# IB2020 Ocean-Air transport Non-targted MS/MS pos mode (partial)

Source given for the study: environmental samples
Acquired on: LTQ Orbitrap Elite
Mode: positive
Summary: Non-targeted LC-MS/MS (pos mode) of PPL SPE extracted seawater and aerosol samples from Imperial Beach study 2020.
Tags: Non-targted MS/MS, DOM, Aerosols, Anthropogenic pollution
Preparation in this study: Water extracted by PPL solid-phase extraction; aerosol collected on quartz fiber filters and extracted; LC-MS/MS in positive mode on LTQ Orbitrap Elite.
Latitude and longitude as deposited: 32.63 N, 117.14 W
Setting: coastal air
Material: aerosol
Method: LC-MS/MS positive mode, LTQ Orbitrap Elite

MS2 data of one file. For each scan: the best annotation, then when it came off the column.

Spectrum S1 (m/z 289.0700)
moz=289.070 | I=100 | id=precursor; moz=163.039 | I=48 | id=C9H7O3+; moz=153.018 | I=22 | id=C7H5O4+; moz=171.029 | I=6; moz=179.034 | I=5 | id=C9H7O4+; moz=271.060 | I=3 | id=C15H11O5+; moz=187.039 | I=2 | id=C11H7O3+
Spectrum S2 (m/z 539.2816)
moz=539.283 | I=100 | id=precursor; moz=521.271 | I=45 | id=C26H42NaO9+; moz=321.203 | I=30 | id=C17H30NaO4+; moz=449.249 | I=16 | id=C23H38NaO7+; moz=431.239 | I=7 | id=C23H36NaO6+; moz=395.169 | I=6; moz=303.192 | I=4 | id=C17H28NaO3+; moz=125.095 | I=4 | id=C8H13O+; moz=229.140 | I=4 | id=C10H22NaO4+; moz=305.134 | I=3; moz=253.103 | I=3 | id=C11H18NaO5+; moz=181.084 | I=3; moz=351.140 | I=3 | id=C16H24NaO7+; moz=209.077 | I=3 | id=C9H14NaO4+; moz=379.172 | I=3 | id=C18H28NaO7+; moz=121.101 | I=3 | id=C9H13+; moz=407.203 | I=3 | id=C20H32NaO7+; moz=381.148 | I=3; moz=107.084 | I=2 | id=C8H11+; moz=109.064 | I=2 | id=C7H9O+; moz=353.156 | I=2 | id=C16H26NaO7+; moz=241.068 | I=2 | id=C9H14NaO6+; moz=387.250 | I=2 | id=C22H36NaO4+; moz=365.154 | I=2; moz=153.091 | I=2 | id=C9H13O2+; moz=151.074 | I=2 | id=C9H11O2+; moz=137.095 | I=2 | id=C9H13O+
Spectrum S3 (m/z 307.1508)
moz=307.152 | I=100 | id=precursor; moz=247.130 | I=5 | id=C13H20NaO3+; moz=289.178 | I=5; moz=289.143 | I=4; moz=261.147 | I=2; moz=271.170 | I=2; moz=263.088 | I=2 | id=C12H16NaO5+; moz=167.106 | I=2 | id=C10H15O2+; moz=261.184 | I=2; moz=185.136 | I=2; moz=275.125 | I=1 | id=C14H20NaO4+; moz=243.137 | I=1; moz=247.165 | I=1; moz=247.096 | I=1; moz=263.161 | I=1 | id=C14H24NaO3+; moz=151.075 | I=1 | id=C9H11O2+; moz=205.122 | I=1 | id=C13H17O2+; moz=271.133 | I=1; moz=289.108 | I=1; moz=191.106 | I=1 | id=C12H15O2+; moz=99.044 | I=1 | id=C5H7O2+; moz=229.123 | I=1; moz=193.123 | I=1 | id=C12H17O2+; moz=107.086 | I=1 | id=C8H11+; moz=123.081 | I=1 | id=C8H11O+; moz=137.060 | I=1 | id=C8H9O2+; moz=165.091 | I=1 | id=C10H13O2+; moz=219.101 | I=1 | id=C13H15O3+; moz=137.096 | I=1 | id=C9H13O+; moz=231.138 | I=1 | id=C15H19O2+; moz=219.137 | I=1 | id=C14H19O2+; moz=179.107 | I=1 | id=C11H15O2+; moz=135.081 | I=1 | id=C9H11O+; moz=203.107 | I=1 | id=C13H15O2+; moz=243.174 | I=1; moz=249.111 | I=1
Spectrum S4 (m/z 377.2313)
moz=377.229 | I=100 | id=precursor; moz=359.221 | I=22 | id=C22H31O4+; moz=299.200 | I=15 | id=C20H27O2+; moz=341.210 | I=13 | id=C22H29O3+; moz=267.138 | I=9; moz=285.148 | I=7; moz=225.127 | I=5; moz=281.189 | I=5 | id=C20H25O+; moz=241.158 | I=4 | id=C17H21O+; moz=313.215 | I=4 | id=C21H29O2+; moz=175.111 | I=4 | id=C12H15O+; moz=273.148 | I=3 | id=C17H21O3+; moz=323.199 | I=3 | id=C22H27O2+; moz=245.153 | I=3 | id=C16H21O2+; moz=259.169 | I=3 | id=C17H23O2+; moz=97.064 | I=3 | id=C6H9O+; moz=239.143 | I=3; moz=263.126 | I=2; moz=299.164 | I=2 | id=C19H23O3+; moz=243.137 | I=2 | id=C16H19O2+; moz=295.204 | I=2 | id=C21H27O+; moz=205.085 | I=2 | id=C12H13O3+; moz=345.168 | I=2; moz=359.184 | I=2; moz=189.091 | I=2 | id=C12H13O2+; moz=317.172 | I=2; moz=331.188 | I=2 | id=C20H27O4+; moz=109.101 | I=2 | id=C8H13+; moz=303.157 | I=2; moz=109.064 | I=2 | id=C7H9O+; moz=133.101 | I=1 | id=C10H13+; moz=289.142 | I=1 | id=C17H21O4+; moz=333.203 | I=1; moz=263.163 | I=1 | id=C16H23O3+; moz=121.101 | I=1 | id=C9H13+; moz=257.152 | I=1 | id=C17H21O2+
Spectrum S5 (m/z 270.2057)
moz=170.117 | I=100 | id=C9H16NO2+; moz=252.195 | I=55 | id=C15H26NO2+; moz=152.107 | I=24 | id=C9H14NO+; moz=100.112 | I=9 | id=C6H14N+
Spectrum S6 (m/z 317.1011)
moz=317.101 | I=100 | id=precursor; moz=177.054 | I=62 | id=C10H9O3+; moz=167.034 | I=25 | id=C8H7O4+; moz=183.028 | I=24 | id=C8H7O5+; moz=185.044 | I=23 | id=C8H9O5+; moz=299.165 | I=9; moz=299.198 | I=8; moz=193.049 | I=6 | id=C10H9O4+; moz=257.153 | I=6; moz=175.075 | I=5 | id=C11H11O2+; moz=145.028 | I=5 | id=C9H5O2+; moz=271.204 | I=5; moz=161.059 | I=5 | id=C10H9O2+; moz=275.163 | I=5; moz=271.171 | I=3; moz=159.064 | I=3 | id=C7H11O4+; moz=215.143 | I=3
Spectrum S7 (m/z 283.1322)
moz=283.129 | I=100 | id=precursor; moz=121.064 | I=59 | id=C8H9O+; moz=107.049 | I=25 | id=C7H7O+; moz=189.091 | I=19 | id=C12H13O2+; moz=241.122 | I=17 | id=C16H17O2+; moz=265.123 | I=14; moz=255.101 | I=13 | id=C16H15O3+; moz=265.086 | I=12; moz=241.086 | I=12 | id=C15H13O3+; moz=135.080 | I=12 | id=C9H11O+; moz=219.137 | I=12; moz=247.168 | I=10; moz=223.131 | I=10; moz=99.043 | I=10 | id=C5H7O2+; moz=255.136 | I=9; moz=265.178 | I=9; moz=255.172 | I=9; moz=247.131 | I=9; moz=223.111 | I=8 | id=C16H15O+; moz=265.141 | I=8; moz=151.074 | I=8 | id=C9H11O2+; moz=227.178 | I=8; moz=109.100 | I=8 | id=C8H13+; moz=121.100 | I=7 | id=C9H13+; moz=123.043 | I=7 | id=C7H7O2+; moz=171.079 | I=7 | id=C12H11O+; moz=107.085 | I=7 | id=C8H11+; moz=111.080 | I=7 | id=C7H11O+; moz=237.183 | I=7; moz=237.126 | I=7 | id=C17H17O+; moz=237.090 | I=7 | id=C16H13O2+; moz=227.105 | I=6; moz=223.074 | I=6; moz=163.110 | I=6 | id=C11H15O+; moz=81.070 | I=6 | id=C6H9+; moz=145.100 | I=6 | id=C11H13+
Spectrum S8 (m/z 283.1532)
moz=99.044 | I=100 | id=C5H7O2+; moz=283.151 | I=27 | id=precursor; moz=265.177 | I=10; moz=71.049 | I=9 | id=C4H7O+; moz=247.168 | I=8; moz=265.123 | I=7; moz=241.123 | I=7; moz=255.137 | I=7; moz=121.064 | I=6 | id=C8H9O+; moz=123.080 | I=6 | id=C8H11O+; moz=255.100 | I=6; moz=165.091 | I=6 | id=C10H13O2+; moz=107.085 | I=5 | id=C8H11+; moz=109.100 | I=5 | id=C8H13+; moz=97.065 | I=5 | id=C6H9O+; moz=125.059 | I=5 | id=C7H9O2+; moz=265.086 | I=5; moz=123.117 | I=5 | id=C9H15+; moz=119.085 | I=5 | id=C9H11+; moz=95.085 | I=5 | id=C7H11+; moz=137.095 | I=4 | id=C9H13O+; moz=93.069 | I=4 | id=C7H9+; moz=111.079 | I=4 | id=C7H11O+
Spectrum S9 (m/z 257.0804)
moz=257.080 | I=100 | id=precursor; moz=153.018 | I=11 | id=C7H5O4+; moz=131.049 | I=10 | id=C9H7O+; moz=171.028 | I=2; moz=173.059 | I=1 | id=C11H9O2+; moz=151.039 | I=1 | id=C8H7O3+; moz=191.070 | I=1 | id=C11H11O3+; moz=215.070 | I=1 | id=C13H11O3+; moz=215.081 | I=1; moz=179.033 | I=1 | id=C9H7O4+ (*C1CC(=O)c2c(O)cc(O)cc2O1)
Spectrum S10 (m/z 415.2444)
moz=199.073 | I=100 | id=C6H16O5P+; moz=243.099 | I=95 | id=C8H20O6P+; moz=143.010 | I=83 | id=C2H8O5P+; moz=415.246 | I=55 | id=precursor; moz=101.096 | I=31 | id=C6H13O+; moz=297.145 | I=31 | id=C12H26O6P+; moz=197.057 | I=26 | id=C6H14O5P+; moz=83.085 | I=26 | id=C6H11+; moz=189.111 | I=23; moz=125.096 | I=20; moz=125.000 | I=18 | id=C2H6O4P+; moz=299.162 | I=16; moz=81.070 | I=13 | id=C6H9+; moz=98.984 | I=12 | id=H4O4P+; moz=57.070 | I=11 | id=C4H9+; moz=343.189 | I=10; moz=71.049 | I=10 | id=C4H7O+; moz=397.233 | I=10 | id=C18H38O7P+; moz=97.101 | I=10; moz=387.171 | I=9; moz=315.155 | I=8 | id=C12H28O7P+; moz=55.055 | I=8 | id=C4H7+; moz=109.100 | I=8; moz=147.116 | I=7; moz=117.090 | I=7 | id=C6H13O2+; moz=155.009 | I=7; moz=312.288 | I=7; moz=151.074 | I=6; moz=95.085 | I=6; moz=379.209 | I=6; moz=137.095 | I=6; moz=255.097 | I=6; moz=355.188 | I=6 | id=C15H32O7P+; moz=171.100 | I=6; moz=69.070 | I=6 | id=C5H9+; moz=397.272 | I=5
Spectrum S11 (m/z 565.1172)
moz=317.064 | I=100 | id=C16H13O7+; moz=397.093 | I=6; moz=261.078 | I=6; moz=329.066 | I=6 | id=C17H13O7+; moz=127.039 | I=5 | id=C6H7O3+; moz=229.135 | I=5; moz=359.074 | I=4 | id=C18H15O8+
Spectrum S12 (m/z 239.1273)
moz=179.106 | I=100 | id=C11H15O2+; moz=239.126 | I=36 | id=precursor; moz=161.096 | I=23 | id=C11H13O+; moz=135.117 | I=22 | id=C10H15+; moz=221.117 | I=14 | id=C13H17O3+; moz=221.153 | I=14; moz=133.101 | I=12 | id=C10H13+; moz=107.085 | I=9 | id=C8H11+; moz=193.122 | I=9 | id=C12H17O2+; moz=151.112 | I=7 | id=C10H15O+; moz=137.096 | I=6 | id=C9H13O+; moz=211.112 | I=6; moz=109.101 | I=5 | id=C8H13+; moz=165.091 | I=5 | id=C10H13O2+; moz=203.106 | I=5 | id=C13H15O2+; moz=175.111 | I=5 | id=C12H15O+; moz=211.075 | I=5; moz=121.064 | I=5 | id=C8H9O+; moz=119.085 | I=5 | id=C9H11+; moz=93.070 | I=4 | id=C7H9+; moz=203.142 | I=4; moz=95.085 | I=4 | id=C7H11+; moz=161.132 | I=4
Spectrum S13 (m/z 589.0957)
moz=273.039 | I=100 | id=C14H9O6+; moz=299.054 | I=90 | id=C16H11O6+; moz=303.049 | I=32 | id=C15H11O7+; moz=153.018 | I=28 | id=C7H5O4+; moz=289.070 | I=19 | id=C15H13O6+; moz=302.041 | I=18 | id=C15H10O7+•; moz=171.028 | I=10 | id=C7H7O5+; moz=259.060 | I=7 | id=C14H11O5+; moz=285.039 | I=7 | id=C15H9O6+; moz=287.055 | I=5 | id=C15H11O6+; moz=437.085 | I=5 | id=C23H17O9+; moz=407.074 | I=4 | id=C22H15O8+
Spectrum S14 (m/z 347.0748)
moz=347.075 | I=100 | id=precursor; moz=332.052 | I=17 | id=C16H12O8+•; moz=314.041 | I=5 | id=C16H10O7+•; moz=331.044 | I=5 | id=C16H11O8+; moz=333.055 | I=3; moz=297.038 | I=2 | id=C16H9O6+; moz=317.028 | I=2 | id=C15H9O8+; moz=315.045 | I=1
Spectrum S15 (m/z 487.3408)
moz=469.331 | I=100 | id=C30H45O4+; moz=487.340 | I=77 | id=precursor; moz=441.338 | I=15; moz=423.326 | I=13 | id=C29H43O2+; moz=233.153 | I=5 | id=C15H21O2+; moz=189.163 | I=5 | id=C14H21+; moz=215.142 | I=5 | id=C15H19O+; moz=175.148 | I=5 | id=C13H19+; moz=261.149 | I=5
Spectrum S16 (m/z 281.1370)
moz=281.136 | I=100 | id=precursor; moz=263.127 | I=16 | id=C15H19O4+; moz=235.132 | I=8 | id=C14H19O3+; moz=245.117 | I=6 | id=C15H17O3+; moz=221.117 | I=6 | id=C13H17O3+; moz=263.163 | I=5; moz=217.122 | I=5 | id=C14H17O2+; moz=203.106 | I=4 | id=C13H15O2+; moz=245.153 | I=4; moz=207.101 | I=3 | id=C12H15O3+; moz=249.110 | I=3; moz=193.085 | I=3 | id=C11H13O3+; moz=221.080 | I=3; moz=175.111 | I=3 | id=C12H15O+; moz=161.096 | I=3 | id=C11H13O+; moz=165.091 | I=3 | id=C10H13O2+; moz=163.074 | I=2 | id=C10H11O2+; moz=135.080 | I=2 | id=C9H11O+; moz=177.090 | I=2 | id=C11H13O2+; moz=99.044 | I=2 | id=C5H7O2+; moz=181.084 | I=2; moz=193.122 | I=2 | id=C12H17O2+; moz=139.075 | I=2 | id=C8H11O2+; moz=179.106 | I=2 | id=C11H15O2+; moz=151.075 | I=2 | id=C9H11O2+; moz=207.138 | I=2 | id=C13H19O2+; moz=263.091 | I=2; moz=223.096 | I=2 | id=C12H15O4+; moz=123.080 | I=2 | id=C8H11O+; moz=109.065 | I=2 | id=C7H9O+; moz=219.137 | I=2 | id=C14H19O2+; moz=125.059 | I=2 | id=C7H9O2+; moz=153.090 | I=2; moz=205.086 | I=2 | id=C12H13O3+; moz=137.096 | I=2 | id=C9H13O+; moz=189.091 | I=2 | id=C12H13O2+

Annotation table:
S1 (289.0700): Putatively Eriodictyol (C15H12O6, [M+H]+): O=C1CC(c2ccc(O)c(O)c2)Oc2cc(O)cc(O)c21 Ambiguous: O=C1c2cc(O)cc(O)c2OCC1c1ccc(O)c(O)c1 fits too. Retention 5.3 min.
S2 (539.2816): Likely formula C26H44O10 ([M+Na]+, ion C26H44NaO10+). Retention 8.0 min.
S3 (307.1508): Ion formula C15H24NaO5+; adduct and structure open. Another ion of the same compound would help confirm this. Retention 6.2 min.
S4 (377.2313): Ion formula C22H33O5+; adduct and structure open. Retention 7.9 min.
S5 (270.2057): Likely formula C15H27NO3 ([M+H]+, ion C15H28NO3+). Confidence 0.97. Retention 6.6 min.
S6 (317.1011): Likely formula C17H16O6 ([M+H]+, ion C17H17O6+). Confidence 0.99. Retention 7.8 min.
S7 (283.1322): Ion formula C18H19O3+; adduct and structure open. Retention 6.6 min.
S8 (283.1532): Ion formula C15H23O5+; adduct and structure open. Retention 6.9 min.
Candidates for C15H22O5 [M+H]+, with the chance of each: artemisinin, CC1CCC2C(C)C(=O)OC3OC4(C)CCC1C32OO4, p=0.08 | 2,5,8,11,14-Pentadecanepentone, CC(=O)CCC(=O)CCC(=O)CCC(=O)CCC(C)=O, p=0.05 | not listed, p=0.87
S9 (257.0804): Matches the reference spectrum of Pinocembrin. Formula C15H12O4, ion [M+H]+, structure O=C1CC(c2ccccc2)Oc2cc(O)cc(O)c21. Compound class: Phenylpropanoids and polyketides > Flavonoids. Retention 7.7 min.
S10 (415.2444): Level 3: C18H39O8P | [M+H]+ | CCCCOCCOP(=O)(OCCOCCCC)OCCOCCC(C)O or isomer. Retention 8.1 min.
S11 (565.1172): Ion formula C25H25O15+; adduct and structure open. Class: Flavonoids. Retention 4.8 min.
Candidates for C25H24O15 [M+H]+, with the chance of each: COc1c(-c2ccc(O)c(O)c2)oc2cc(OC3OC(COC(=O)CC(=O)O)C(O)C(O)C3O)cc(O)c2c1=O, p=0.10 | Isorhamnetin 3-(6''-malonylglucoside), COc1cc(-c2oc3cc(O)cc(O)c3c(=O)c2OC2OC(COC(=O)CC(=O)O)C(O)C(O)C2O)ccc1O, p=0.08 | not listed, p=0.82
S12 (239.1273): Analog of Loliolide (CC1(C)CC(O)CC2(C)OC(=O)C=C12); mass difference +42.0106, +C2H2O. Ion C13H19O4+, neutral C13H18O4. Treat the relationship as a lead only. Retention 6.3 min.
S13 (589.0957): Ion formula C30H21O13+; adduct and structure open. Retention 6.3 min.
S14 (347.0748): Ion formula C17H15O8+; adduct and structure open. Class: Flavonoids. Confidence 1.00. Retention 5.8 min.
S15 (487.3408): Likely formula C30H46O5 ([M+H]+, ion C30H47O5+). Class: Prenol lipids. Retention 7.6 min.
Candidates for C30H46O5 [M+H]+, with the chance of each: CC1(C(=O)O)CCC2(C)CCC3(C)C(=CC(=O)C4C5(C)CCC(O)(O)C(C)(C)C5CCC43C)C2C1, p=0.09 | 2-Oxopomolic acid, CC1CCC2(C(=O)O)CCC3(C)C(=CCC4C5(C)CC(=O)C(O)C(C)(C)C5CCC43C)C2C1(C)O, p=0.08 | 18alpha-Hydroxyglycyrrhetic acid, CC1(C(=O)O)CCC2(C)CCC3(C)C(=CC(=O)C4C5(C)CCC(O)C(C)(C)C5CCC43C)C2(O)C1, p=0.08 | CC1(C(=O)O)CCC2(C)CCC3(C)C(=CC(=O)C4C5(C)CC(O)C(O)C(C)(C)C5CCC43C)C2C1, p=0.06 | CC1CCC2(C(=O)O)CCC3(C)C(=CCC4C5(C)CC(=O)C(O)C(C)(CO)C5CCC43C)C2C1C, p=0.04 | not listed, p=0.65
S16 (281.1370): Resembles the [M+H-H2O]+ spectrum of artemisinin (CC1CCC2C(C)C(=O)OC3OC4(C)CCC1C32OO4, m/z 265.1434); the precursor differs by +O. That gives C15H21O5+. The link is tentative. Retention 4.9 min.
